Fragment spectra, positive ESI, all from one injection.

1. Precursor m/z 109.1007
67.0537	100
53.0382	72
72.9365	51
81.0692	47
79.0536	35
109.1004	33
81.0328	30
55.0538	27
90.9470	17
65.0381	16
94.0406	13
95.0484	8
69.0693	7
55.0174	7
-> Composition C8H13+; not identified further. May be an in-source fragment. Observed at 0.5 min.
Annotated peaks: 109.1004 C8H13+ precursor; 81.0692 C6H9+ (C2H4 lost); 79.0536 C6H7+ (C2H6 lost); 69.0693 C5H9+ (C3H4 lost); 67.0537 C5H7+ (C3H6 lost); 65.0381 C5H5+ (C3H8 lost); 55.0538 C4H7+ (C4H6 lost); 53.0382 C4H5+ (C4H8 lost)

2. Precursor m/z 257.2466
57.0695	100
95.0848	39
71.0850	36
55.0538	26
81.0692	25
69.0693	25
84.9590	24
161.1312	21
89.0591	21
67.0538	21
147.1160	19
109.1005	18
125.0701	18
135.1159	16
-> Composition C16H33O2+; not identified further. Observed at 0.7 min.
Ranked candidates for C16H32O2 [M+H]+: Palmitic acid, CCCCCCCCCCCCCCCC(=O)O, p=7%; other, p=93%
Annotated peaks: 135.1159 C10H15+; 109.1005 C8H13+; 95.0848 C7H11+; 81.0692 C6H9+; 71.0850 C5H11+; 69.0693 C5H9+; 67.0538 C5H7+; 57.0695 C4H9+; 55.0538 C4H7+

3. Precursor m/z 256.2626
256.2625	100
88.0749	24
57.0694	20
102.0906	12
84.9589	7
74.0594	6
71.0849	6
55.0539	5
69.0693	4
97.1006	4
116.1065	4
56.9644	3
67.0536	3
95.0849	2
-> [M+H]+ of Palmitamide (C16H33NO); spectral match. CCCCCCCCCCCCCCCC(N)=O Branching and double-bond position are not determined by this spectrum. Class: Fatty Acyls. Observed at 0.5 min.
Annotated peaks: 256.2625 C16H34NO+ precursor; 116.1065 C6H14NO+; 102.0906 C5H12NO+; 97.1006 C7H13+; 95.0849 C7H11+; 88.0749 C4H10NO+; 74.0594 C3H8NO+; 71.0849 C5H11+; 69.0693 C5H9+; 67.0536 C5H7+; 57.0694 C4H9+; 55.0539 C4H7+

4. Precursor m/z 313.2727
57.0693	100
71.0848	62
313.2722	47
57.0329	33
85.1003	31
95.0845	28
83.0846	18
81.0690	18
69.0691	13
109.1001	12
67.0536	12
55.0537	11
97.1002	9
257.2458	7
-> Composition C19H37O3+; not identified further. Likely class: Glycerolipids. Observed at 0.4 min.
Annotated peaks: 313.2722 C19H37O3+ precursor; 257.2458 C16H33O2+ (C3H4O lost); 109.1001 C8H13+; 97.1002 C7H13+; 95.0845 C7H11+; 85.1003 C6H13+; 83.0846 C6H11+; 81.0690 C6H9+; 71.0848 C5H11+; 69.0691 C5H9+; 67.0536 C5H7+; 57.0693 C4H9+; 57.0329 C3H5O+; 55.0537 C4H7+

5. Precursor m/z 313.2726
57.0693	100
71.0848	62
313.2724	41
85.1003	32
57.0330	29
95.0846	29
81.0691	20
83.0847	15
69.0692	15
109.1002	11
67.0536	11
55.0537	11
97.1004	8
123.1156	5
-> Composition C19H37O3+; not identified further. Likely class: Glycerolipids. Observed at 0.8 min.
Annotated peaks: 313.2724 C19H37O3+ precursor; 123.1156 C9H15+; 109.1002 C8H13+; 97.1004 C7H13+; 95.0846 C7H11+; 85.1003 C6H13+; 83.0847 C6H11+; 81.0691 C6H9+; 71.0848 C5H11+; 69.0692 C5H9+; 67.0536 C5H7+; 57.0693 C4H9+; 57.0330 C3H5O+; 55.0537 C4H7+

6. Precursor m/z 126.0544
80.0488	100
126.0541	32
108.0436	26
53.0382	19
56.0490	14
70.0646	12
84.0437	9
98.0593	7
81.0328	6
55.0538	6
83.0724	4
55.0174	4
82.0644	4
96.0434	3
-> Composition C6H8NO2+; not identified further. Observed at 0.4 min.
Annotated peaks: 126.0541 C6H8NO2+ precursor; 108.0436 C6H6NO+ (H2O lost); 98.0593 C5H8NO+ (CO lost); 84.0437 C4H6NO+ (C2H2O lost); 81.0328 C5H5O+ (CH3NO lost); 80.0488 C5H6N+ (CH2O2 lost); 70.0646 C4H8N+ (C2O2 lost); 56.0490 C3H6N+ (C3H2O2 lost); 55.0538 C4H7+ (C2HNO2 lost); 55.0174 C3H3O+ (C3H5NO lost); 53.0382 C4H5+ (C2H3NO2 lost)

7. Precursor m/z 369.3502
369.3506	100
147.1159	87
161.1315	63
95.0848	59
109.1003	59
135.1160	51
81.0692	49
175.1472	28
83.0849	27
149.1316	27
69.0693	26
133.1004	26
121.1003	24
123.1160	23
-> Composition C27H45+; not identified further. Observed at 0.5 min.
Annotated peaks: 369.3506 C27H45+ precursor; 175.1472 C13H19+; 161.1315 C12H17+; 149.1316 C11H17+; 147.1159 C11H15+; 135.1160 C10H15+; 133.1004 C10H13+; 123.1160 C9H15+; 121.1003 C9H13+; 109.1003 C8H13+; 95.0848 C7H11+; 83.0849 C6H11+; 81.0692 C6H9+; 69.0693 C5H9+

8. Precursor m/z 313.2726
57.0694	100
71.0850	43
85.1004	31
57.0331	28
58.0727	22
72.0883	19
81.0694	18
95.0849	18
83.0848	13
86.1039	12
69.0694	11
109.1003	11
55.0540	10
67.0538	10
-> [M+H-H2O]+ of MG 16:0, C19H38O4. Observed at 0.8 min.
Annotated peaks: 109.1003 C8H13+; 95.0849 C7H11+; 85.1004 C6H13+; 83.0848 C6H11+; 81.0694 C6H9+; 71.0850 C5H11+; 69.0694 C5H9+; 67.0538 C5H7+; 57.0694 C4H9+; 57.0331 C3H5O+; 55.0540 C4H7+

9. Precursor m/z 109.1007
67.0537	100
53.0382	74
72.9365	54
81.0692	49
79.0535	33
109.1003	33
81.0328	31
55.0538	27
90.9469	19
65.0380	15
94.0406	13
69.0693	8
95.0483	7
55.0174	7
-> Composition C8H13+; not identified further. May be an in-source fragment. Observed at 0.7 min.
Annotated peaks: 109.1003 C8H13+ precursor; 81.0692 C6H9+ (C2H4 lost); 79.0535 C6H7+ (C2H6 lost); 69.0693 C5H9+ (C3H4 lost); 67.0537 C5H7+ (C3H6 lost); 65.0380 C5H5+ (C3H8 lost); 55.0538 C4H7+ (C4H6 lost); 53.0382 C4H5+ (C4H8 lost)

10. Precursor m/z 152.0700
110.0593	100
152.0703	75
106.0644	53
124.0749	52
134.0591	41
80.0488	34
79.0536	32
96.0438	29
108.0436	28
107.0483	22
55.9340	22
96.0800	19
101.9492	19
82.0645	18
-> Unknown. Observed at 0.7 min.

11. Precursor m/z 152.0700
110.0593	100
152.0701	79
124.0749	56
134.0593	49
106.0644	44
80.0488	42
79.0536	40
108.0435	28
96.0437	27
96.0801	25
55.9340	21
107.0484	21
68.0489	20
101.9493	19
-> Unknown. Observed at 0.5 min.

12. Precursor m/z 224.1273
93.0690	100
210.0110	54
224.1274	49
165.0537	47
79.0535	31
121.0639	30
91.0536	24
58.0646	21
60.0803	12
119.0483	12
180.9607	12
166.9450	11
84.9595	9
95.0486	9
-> Composition C12H18NO3+; not identified further. Observed at 0.6 min.
Ranked candidates for C12H18NO3 [M]+: tyrosine betaine, C[N+](C)(C)C(Cc1ccc(O)cc1)C(=O)O, p=10%; C[N+](C)(C)CC(OC(=O)O)c1ccccc1 (in silico), p=5%; other, p=85%
Annotated peaks: 224.1274 C12H18NO3+ precursor; 165.0537 C9H9O3+ (C3H9N lost); 121.0639 C8H9O+; 119.0483 C8H7O+; 95.0486 C6H7O+; 93.0690 C7H9+; 91.0536 C7H7+; 79.0535 C6H7+; 60.0803 C3H10N+; 58.0646 C3H8N+

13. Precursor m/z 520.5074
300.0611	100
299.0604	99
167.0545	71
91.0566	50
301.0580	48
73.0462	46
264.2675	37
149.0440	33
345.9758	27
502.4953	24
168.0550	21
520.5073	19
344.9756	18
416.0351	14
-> Lipid: Cer 18:1;O2/16:0 (C34H67NO3, [M+H-H2O]+). Observed at 0.6 min.
Annotated peaks: 520.5073 C34H66NO2+ precursor; 502.4953 C34H64NO+ (H2O lost); 264.2675 C18H34N+

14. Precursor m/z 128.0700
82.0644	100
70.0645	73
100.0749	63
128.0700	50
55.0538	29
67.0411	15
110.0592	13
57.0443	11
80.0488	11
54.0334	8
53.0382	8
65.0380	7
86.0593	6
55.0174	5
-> No annotation. Observed at 0.6 min.

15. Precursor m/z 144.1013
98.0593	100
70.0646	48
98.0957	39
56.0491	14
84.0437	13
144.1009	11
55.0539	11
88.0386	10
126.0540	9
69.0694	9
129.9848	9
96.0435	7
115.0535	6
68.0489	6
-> Composition C7H14NO2+; not identified further. May be an in-source fragment. Observed at 0.7 min.
Annotated peaks: 144.1009 C7H14NO2+ precursor; 98.0957 C6H12N+ (CH2O2 lost); 98.0593 C5H8NO+ (C2H6O lost); 96.0435 C5H6NO+ (C2H8O lost); 88.0386 C3H6NO2+ (C4H8 lost); 84.0437 C4H6NO+ (C3H8O lost); 70.0646 C4H8N+ (C3H6O2 lost); 69.0694 C5H9+ (C2H5NO2 lost); 68.0489 C4H6N+ (C3H8O2 lost); 56.0491 C3H6N+ (C4H8O2 lost); 55.0539 C4H7+ (C3H7NO2 lost)

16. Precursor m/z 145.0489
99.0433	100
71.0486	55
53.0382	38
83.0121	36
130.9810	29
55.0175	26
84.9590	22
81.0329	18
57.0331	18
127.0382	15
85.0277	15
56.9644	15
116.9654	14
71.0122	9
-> Composition C6H9O4+; not identified further. Observed at 0.7 min.
Annotated peaks: 127.0382 C6H7O3+ (H2O lost); 99.0433 C5H7O2+ (CH2O2 lost); 85.0277 C4H5O2+ (C2H4O2 lost); 83.0121 C4H3O2+ (C2H6O2 lost); 81.0329 C5H5O+ (CH2O2 + H2O lost); 71.0486 C4H7O+ (C2H2O3 lost); 71.0122 C3H3O2+ (C3H6O2 lost); 57.0331 C3H5O+ (C3H4O3 lost); 55.0175 C3H3O+ (C3H6O3 lost); 53.0382 C4H5+ (C2H4O4 lost)

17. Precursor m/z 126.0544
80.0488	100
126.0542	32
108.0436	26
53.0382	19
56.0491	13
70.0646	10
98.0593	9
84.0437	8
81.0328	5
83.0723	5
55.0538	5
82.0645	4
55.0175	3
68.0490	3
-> Likely formula C6H7NO2 ([M+H]+, ion C6H8NO2+). Observed at 0.8 min.
Ranked candidates for C6H7NO2 [M+H]+: 4-Aminocatechol, Nc1ccc(O)c(O)c1, p=11%; 4-iminocyclohexa-1,5-diene-1,3-diol, N=C1C=CC(O)=CC1O, p=4%; 3-aminobenzene-1,2-diol, Nc1cccc(O)c1O, p=3%; other, p=82%
Annotated peaks: 126.0542 C6H8NO2+ precursor; 108.0436 C6H6NO+ (H2O lost); 98.0593 C5H8NO+ (CO lost); 84.0437 C4H6NO+ (C2H2O lost); 81.0328 C5H5O+ (CH3NO lost); 80.0488 C5H6N+ (CH2O2 lost); 70.0646 C4H8N+ (C2O2 lost); 56.0491 C3H6N+ (C3H2O2 lost); 55.0538 C4H7+ (C2HNO2 lost); 53.0382 C4H5+ (C2H3NO2 lost)

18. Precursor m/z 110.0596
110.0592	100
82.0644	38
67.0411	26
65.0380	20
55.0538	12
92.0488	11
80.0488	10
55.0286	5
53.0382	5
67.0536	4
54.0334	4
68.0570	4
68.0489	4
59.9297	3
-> Composition C6H8NO+; not identified further. May be an in-source fragment. Observed at 0.6 min.
Annotated peaks: 110.0592 C6H8NO+ precursor; 92.0488 C6H6N+ (H2O lost); 82.0644 C5H8N+ (CO lost); 80.0488 C5H6N+ (CH2O lost); 68.0489 C4H6N+ (C2H2O lost); 67.0536 C5H7+ (HNCO lost); 65.0380 C5H5+ (CH3NO lost); 55.0538 C4H7+ (C2HNO lost); 54.0334 C3H4N+ (C3H4O lost); 53.0382 C4H5+ (C2H3NO lost)

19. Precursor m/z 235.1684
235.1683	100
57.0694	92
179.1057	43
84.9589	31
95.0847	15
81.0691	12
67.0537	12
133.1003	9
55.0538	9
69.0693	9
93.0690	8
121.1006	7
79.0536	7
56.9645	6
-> Composition C15H23O2+; not identified further. May be an in-source fragment. Observed at 0.5 min.
Annotated peaks: 235.1683 C15H23O2+ precursor; 179.1057 C11H15O2+ (C4H8 lost); 133.1003 C10H13+; 121.1006 C9H13+; 95.0847 C7H11+; 93.0690 C7H9+; 81.0691 C6H9+; 79.0536 C6H7+; 69.0693 C5H9+; 67.0537 C5H7+; 57.0694 C4H9+; 55.0538 C4H7+

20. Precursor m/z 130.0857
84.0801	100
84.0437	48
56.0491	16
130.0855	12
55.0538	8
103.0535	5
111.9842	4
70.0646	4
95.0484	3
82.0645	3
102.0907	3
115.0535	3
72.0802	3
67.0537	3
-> Composition C6H12NO2+; not identified further. Observed at 0.8 min.
Annotated peaks: 130.0855 C6H12NO2+ precursor; 84.0801 C5H10N+ (CH2O2 lost); 84.0437 C4H6NO+ (C2H6O lost); 56.0491 C3H6N+ (C3H6O2 lost); 55.0538 C4H7+ (C2H5NO2 lost)

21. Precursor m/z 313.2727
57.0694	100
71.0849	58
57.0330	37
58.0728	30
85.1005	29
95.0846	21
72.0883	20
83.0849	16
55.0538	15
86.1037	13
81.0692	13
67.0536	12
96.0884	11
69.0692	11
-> [M+H-H2O]+ of MG 16:0, C19H38O4. Observed at 0.4 min.
Annotated peaks: 95.0846 C7H11+; 85.1005 C6H13+; 83.0849 C6H11+; 81.0692 C6H9+; 71.0849 C5H11+; 69.0692 C5H9+; 67.0536 C5H7+; 57.0694 C4H9+; 57.0330 C3H5O+; 55.0538 C4H7+

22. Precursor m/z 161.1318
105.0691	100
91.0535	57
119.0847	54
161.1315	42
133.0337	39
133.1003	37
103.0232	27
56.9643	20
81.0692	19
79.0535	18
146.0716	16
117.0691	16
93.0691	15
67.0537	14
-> Composition C12H17+; not identified further. Observed at 0.5 min.
Annotated peaks: 161.1315 C12H17+ precursor; 133.1003 C10H13+ (C2H4 lost); 119.0847 C9H11+ (C3H6 lost); 117.0691 C9H9+ (C3H8 lost); 105.0691 C8H9+ (C4H8 lost); 93.0691 C7H9+ (C5H8 lost); 91.0535 C7H7+ (C5H10 lost); 81.0692 C6H9+ (C6H8 lost); 79.0535 C6H7+ (C6H10 lost); 67.0537 C5H7+ (C7H10 lost)

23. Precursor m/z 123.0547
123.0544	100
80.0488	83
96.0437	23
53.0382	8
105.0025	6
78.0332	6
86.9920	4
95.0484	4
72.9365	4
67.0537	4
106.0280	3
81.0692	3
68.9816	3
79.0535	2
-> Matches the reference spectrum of Nicotinamide. Formula C6H6N2O, ion [M+H]+, structure NC(=O)c1cccnc1. Alternative with the same formula: Isonicotinamide (NC(=O)c1ccncc1). Observed at 0.7 min.
Annotated peaks: 123.0544 C6H7N2O+ precursor; 106.0280 C6H4NO+ (NH3 lost); 96.0437 C5H6NO+ (HCN lost); 80.0488 C5H6N+ (HNCO lost); 78.0332 C5H4N+ (CH3NO lost); 53.0382 C4H5+ (C2H2N2O lost)

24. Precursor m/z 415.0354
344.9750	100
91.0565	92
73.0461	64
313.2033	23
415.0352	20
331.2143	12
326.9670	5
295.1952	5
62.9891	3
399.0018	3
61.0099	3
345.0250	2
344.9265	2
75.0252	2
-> Unknown. Observed at 0.7 min.

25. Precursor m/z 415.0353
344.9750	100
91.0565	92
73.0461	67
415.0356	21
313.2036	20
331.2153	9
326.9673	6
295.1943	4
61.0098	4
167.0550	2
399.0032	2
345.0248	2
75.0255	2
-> Not annotated. Observed at 0.5 min.

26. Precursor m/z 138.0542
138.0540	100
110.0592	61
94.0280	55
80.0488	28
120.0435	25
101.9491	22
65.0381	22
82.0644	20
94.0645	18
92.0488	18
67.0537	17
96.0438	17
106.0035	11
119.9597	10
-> Composition C7H8NO2+; not identified further. Observed at 0.7 min.
Annotated peaks: 138.0540 C7H8NO2+ precursor; 120.0435 C7H6NO+ (H2O lost); 110.0592 C6H8NO+ (CO lost); 96.0438 C5H6NO+ (C2H2O lost); 94.0645 C6H8N+ (CO2 lost); 94.0280 C5H4NO+ (C2H4O lost); 92.0488 C6H6N+ (CH2O2 lost); 82.0644 C5H8N+ (C2O2 lost); 80.0488 C5H6N+ (C2H2O2 lost); 67.0537 C5H7+ (C2HNO2 lost); 65.0381 C5H5+ (C2H3NO2 lost)

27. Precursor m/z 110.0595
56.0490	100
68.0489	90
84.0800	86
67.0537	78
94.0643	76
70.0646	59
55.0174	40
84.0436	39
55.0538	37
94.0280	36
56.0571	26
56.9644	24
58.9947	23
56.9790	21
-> Composition C6H8NO+; not identified further. May be an in-source fragment. Observed at 0.6 min.
Annotated peaks: 94.0280 C5H4NO+ (CH4 lost); 84.0436 C4H6NO+ (C2H2 lost); 68.0489 C4H6N+ (C2H2O lost); 67.0537 C5H7+ (HNCO lost); 56.0490 C3H6N+ (C3H2O lost); 55.0538 C4H7+ (C2HNO lost); 55.0174 C3H3O+ (C3H5N lost)

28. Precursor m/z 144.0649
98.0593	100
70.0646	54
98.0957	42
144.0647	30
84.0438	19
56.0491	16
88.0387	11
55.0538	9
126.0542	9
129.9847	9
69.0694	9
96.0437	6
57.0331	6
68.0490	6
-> Composition C6H10NO3+; not identified further. Observed at 0.8 min.
Annotated peaks: 144.0647 C6H10NO3+ precursor; 126.0542 C6H8NO2+ (H2O lost); 98.0593 C5H8NO+ (CH2O2 lost); 96.0437 C5H6NO+ (CH4O2 lost); 88.0387 C3H6NO2+ (C3H4O lost); 84.0438 C4H6NO+ (C2H4O2 lost); 70.0646 C4H8N+ (C2H2O3 lost); 69.0694 C5H9+ (CHNO3 lost); 68.0490 C4H6N+ (C2H4O3 lost); 57.0331 C3H5O+ (C3H5NO2 lost); 56.0491 C3H6N+ (C3H4O3 lost); 55.0538 C4H7+ (C2H3NO3 lost)

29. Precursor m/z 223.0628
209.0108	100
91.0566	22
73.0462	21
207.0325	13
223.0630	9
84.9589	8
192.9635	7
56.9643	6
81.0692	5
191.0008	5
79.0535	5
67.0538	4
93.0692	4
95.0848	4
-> No confident match or formula. Observed at 0.6 min.

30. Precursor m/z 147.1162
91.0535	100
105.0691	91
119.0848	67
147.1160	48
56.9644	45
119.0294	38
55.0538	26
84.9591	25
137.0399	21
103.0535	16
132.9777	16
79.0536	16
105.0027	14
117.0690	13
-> Composition C11H15+; not identified further. May be an in-source fragment. Observed at 0.7 min.
Annotated peaks: 147.1160 C11H15+ precursor; 119.0848 C9H11+ (C2H4 lost); 117.0690 C9H9+ (C2H6 lost); 105.0691 C8H9+ (C3H6 lost); 103.0535 C8H7+ (C3H8 lost); 91.0535 C7H7+ (C4H8 lost); 79.0536 C6H7+ (C5H8 lost); 55.0538 C4H7+ (C7H8 lost)

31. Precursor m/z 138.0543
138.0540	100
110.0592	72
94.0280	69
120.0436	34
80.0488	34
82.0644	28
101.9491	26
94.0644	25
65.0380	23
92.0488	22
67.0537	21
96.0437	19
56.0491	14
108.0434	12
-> Composition C7H8NO2+; not identified further. Observed at 0.5 min.
Annotated peaks: 138.0540 C7H8NO2+ precursor; 120.0436 C7H6NO+ (H2O lost); 110.0592 C6H8NO+ (CO lost); 108.0434 C6H6NO+ (CH2O lost); 96.0437 C5H6NO+ (C2H2O lost); 94.0644 C6H8N+ (CO2 lost); 94.0280 C5H4NO+ (C2H4O lost); 92.0488 C6H6N+ (CH2O2 lost); 82.0644 C5H8N+ (C2O2 lost); 80.0488 C5H6N+ (C2H2O2 lost); 67.0537 C5H7+ (C2HNO2 lost); 65.0380 C5H5+ (C2H3NO2 lost); 56.0491 C3H6N+ (C4H2O2 lost)

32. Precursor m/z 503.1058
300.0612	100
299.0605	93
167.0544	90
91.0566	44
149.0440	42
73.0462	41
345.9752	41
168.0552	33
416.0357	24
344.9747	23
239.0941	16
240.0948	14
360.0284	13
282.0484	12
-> Not annotated. Observed at 0.5 min.

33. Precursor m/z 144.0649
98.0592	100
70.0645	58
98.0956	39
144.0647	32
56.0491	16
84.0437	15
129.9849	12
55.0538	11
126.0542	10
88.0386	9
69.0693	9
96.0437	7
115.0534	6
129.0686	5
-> Composition C6H10NO3+; not identified further. Observed at 0.5 min.
Annotated peaks: 144.0647 C6H10NO3+ precursor; 126.0542 C6H8NO2+ (H2O lost); 98.0592 C5H8NO+ (CH2O2 lost); 96.0437 C5H6NO+ (CH4O2 lost); 88.0386 C3H6NO2+ (C3H4O lost); 84.0437 C4H6NO+ (C2H4O2 lost); 70.0645 C4H8N+ (C2H2O3 lost); 69.0693 C5H9+ (CHNO3 lost); 56.0491 C3H6N+ (C3H4O3 lost); 55.0538 C4H7+ (C2H3NO3 lost)

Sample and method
Organism: Homo sapiens
Instrument: Orbitrap Fusion Lumos
Extract: cold ethanol protein precipitation
Material: plasma (NIST RM 8231 suite)
Group: suite 1 material C
Method: C18 HSS T3, positive mode
Project: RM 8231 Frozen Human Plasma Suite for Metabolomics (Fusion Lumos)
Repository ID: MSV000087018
